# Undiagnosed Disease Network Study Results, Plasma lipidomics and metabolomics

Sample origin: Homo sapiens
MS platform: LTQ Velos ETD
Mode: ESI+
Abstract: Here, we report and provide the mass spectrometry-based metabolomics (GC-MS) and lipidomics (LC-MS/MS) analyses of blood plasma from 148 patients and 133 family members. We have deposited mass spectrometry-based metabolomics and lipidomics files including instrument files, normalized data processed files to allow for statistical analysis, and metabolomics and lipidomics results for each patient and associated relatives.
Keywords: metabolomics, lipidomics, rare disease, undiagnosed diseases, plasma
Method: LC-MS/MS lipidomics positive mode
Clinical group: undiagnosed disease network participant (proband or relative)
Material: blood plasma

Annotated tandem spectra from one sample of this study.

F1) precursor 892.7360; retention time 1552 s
93.0695 [17] C7H9+ / 95.0852 [27] C7H11+ / 107.0853 [16] C8H11+ / 109.1009 [18] C8H13+ / 121.1009 [27] C9H13+ / 133.1010 [14] C10H13+ / 135.1167 [23] C10H15+ / 149.1323 [14] C11H17+ / 161.1322 [12] C12H17+ / 261.2210 [28] C18H29O+ / 595.4720 [44] C39H63O4+ / 596.4748 [15] / 597.4868 [100] C39H65O4+ / 598.4911 [35]
Result: Level 3: TG 54:8 | C57H94O6 | [M+NH4]+. Only the total of carbons and double bonds is known.

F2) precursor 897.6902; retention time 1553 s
95.0852 [4] C7H11+ / 121.1010 [4] C9H13+ / 135.1167 [3] C10H15+ / 301.2134 [4] C18H30NaO2+ / 595.4722 [13] C39H63O4+ / 596.4744 [4] / 597.4871 [30] C39H65O4+ / 598.4913 [10] / 615.4928 [4] C37H68NaO5+ / 617.4537 [18] / 618.4565 [6] / 619.4688 [39] / 620.4721 [13] / 897.6895 [100] precursor
Result: Ion C57H94NaO6+, likely [M+Na]+ of C57H94O6; structure open.

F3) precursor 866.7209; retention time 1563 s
91.0538 [35] C7H7+ / 95.0851 [66] C7H11+ / 109.1008 [43] C8H13+ / 119.0853 [39] C9H11+ / 121.1010 [47] C9H13+ / 133.1010 [39] C10H13+ / 135.1167 [34] C10H15+ / 161.1322 [38] C12H17+ / 285.2415 [35] C17H33O3+ / 545.4559 [43] C35H61O4+ / 547.4714 [100] C35H63O4+ / 569.4563 [40] C37H61O4+ / 571.4718 [37] C37H63O4+ / 573.4871 [47] C37H65O4+
Result: Level 3: TG 52:7 | C55H92O6 | [M+NH4]+.

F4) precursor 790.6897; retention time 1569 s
95.0851 [34] C7H11+ / 109.1009 [25] C8H13+ / 121.1009 [15] C9H13+ / 123.1166 [13] C9H15+ / 135.1166 [16] C10H15+ / 261.2209 [22] C18H29O+ / 491.4087 [41] C31H55O4+ / 493.4244 [57] C31H57O4+ / 495.4404 [100] C31H59O4+ / 517.4243 [66] C33H57O4+ / 545.4559 [48] C35H61O4+ / 573.4870 [51] C37H65O4+ / 575.5030 [19] C37H67O4+ / 601.5185 [26] C39H69O4+
Result: Level 3: TG 46:3 | C49H88O6 | [M+NH4]+. Only the total of carbons and double bonds is known.

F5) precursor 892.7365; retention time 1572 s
91.0538 [19] C7H7+ / 93.0695 [20] C7H9+ / 95.0852 [34] C7H11+ / 109.1009 [23] C8H13+ / 119.0854 [21] C9H11+ / 121.1010 [32] C9H13+ / 131.0854 [20] C10H11+ / 133.1011 [19] C10H13+ / 135.1167 [24] C10H15+ / 201.1638 [22] C15H21+ / 317.2085 [100] / 318.2119 [25] / 573.4874 [76] C37H65O4+ / 597.4866 [20] C39H65O4+
Result: triacylglycerol; TG 54:8; C57H94O6; [M+NH4]+.

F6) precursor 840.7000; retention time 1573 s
95.0851 [11] C7H11+ / 109.1009 [10] C8H13+ / 123.1166 [5] C9H15+ / 183.1740 [6] C12H23O+ / 239.2367 [5] C16H31O+ / 311.2365 [5] C22H31O+ / 313.2733 [6] C19H37O3+ / 495.4405 [100] C31H59O4+ / 541.4247 [5] C35H57O4+ / 543.4404 [5] C35H59O4+ / 567.4399 [23] C37H59O4+ / 595.4722 [11] C39H63O4+ / 601.5186 [28] C39H69O4+ / 623.5031 [18] C41H67O4+
Result: Ion C53H94NO6+, likely [M+NH4]+ of C53H90O6; structure open.

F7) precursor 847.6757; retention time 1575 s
95.0851 [2] C7H11+ / 545.4560 [10] C35H61O4+ / 546.4590 [2] / 547.4713 [11] C35H63O4+ / 548.4749 [2] / 567.4375 [12] / 568.4416 [2] / 569.4537 [11] / 570.4566 [3] / 597.4870 [8] C39H65O4+ / 598.4909 [2] / 619.4689 [11] C39H64NaO4+ / 620.4725 [3] / 847.6765 [100] precursor
Result: Ion C53H92NaO6+, likely [M+Na]+ of C53H92O6; structure open. Likely class: Glycerolipids.

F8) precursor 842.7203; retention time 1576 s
93.0694 [10] C7H9+ / 95.0851 [29] C7H11+ / 107.0852 [10] C8H11+ / 109.1008 [20] C8H13+ / 121.1009 [19] C9H13+ / 123.1166 [13] C9H15+ / 135.1166 [16] C10H15+ / 149.1322 [10] C11H17+ / 211.2055 [13] C14H27O+ / 261.2209 [23] C18H29O+ / 263.2367 [16] C18H31O+ / 545.4559 [85] C35H61O4+ / 547.4711 [100] C35H63O4+ / 597.4866 [68] C39H65O4+
Result: triacylglycerol; TG 50:5; C53H92O6; [M+NH4]+.

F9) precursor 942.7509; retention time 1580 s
267.1750 [3] / 285.2047 [3] / 293.1998 [3] / 311.2589 [4] C19H35O3+ / 313.2807 [23] / 367.2924 [2] / 595.4656 [5] / 597.5051 [100] C36H69O6+ / 599.4161 [5] / 623.5153 [100] C45H67O+ / 625.5375 [3] / 669.4985 [17] / 907.7256 [3] / 925.7557 [45]
Result: Ion C61H100NO6+, likely [M+NH4]+ of C61H96O6; structure open.

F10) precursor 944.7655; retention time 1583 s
91.0538 [22] C7H7+ / 93.0695 [24] C7H9+ / 95.0851 [46] C7H11+ / 109.1009 [29] C8H13+ / 119.0853 [19] C9H11+ / 121.1009 [24] C9H13+ / 123.1166 [21] C9H15+ / 133.1010 [23] C10H13+ / 263.2367 [31] C18H31O+ / 337.2735 [19] C21H37O3+ / 599.5026 [100] C39H67O4+ / 600.5067 [32] / 647.5026 [51] C43H67O4+ / 648.5066 [19]
Result: Lipid: TG 58:10 (C61H98O6, [M+NH4]+).

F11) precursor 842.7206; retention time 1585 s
95.0851 [90] C7H11+ / 109.1009 [61] C8H13+ / 121.1009 [61] C9H13+ / 123.1165 [35] C9H15+ / 135.1166 [44] C10H15+ / 161.1322 [40] C12H17+ / 521.4563 [70] C33H61O4+ / 543.4404 [42] C35H59O4+ / 545.4560 [85] C35H61O4+ / 547.4714 [100] C35H63O4+ / 549.4869 [87] C35H65O4+ / 569.4560 [42] C37H61O4+ / 597.4867 [66] C39H65O4+ / 601.5193 [35] C39H69O4+
Result: [M+NH4]+ of TG 50:5, C53H92O6 (rule-based lipid annotation).

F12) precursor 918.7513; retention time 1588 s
293.2224 [3] / 311.2396 [4] / 313.2433 [2] / 571.4758 [2] / 573.4973 [100] / 575.4922 [5] / 597.4866 [2] / 599.5051 [3] / 621.4893 [4] / 623.5001 [10] C41H67O4+ / 645.4792 [13] / 647.4741 [5] / 883.7162 [3] / 901.7059 [35]
Result: Composition C59H100NO6+; not identified further. Likely class: Glycerolipids.
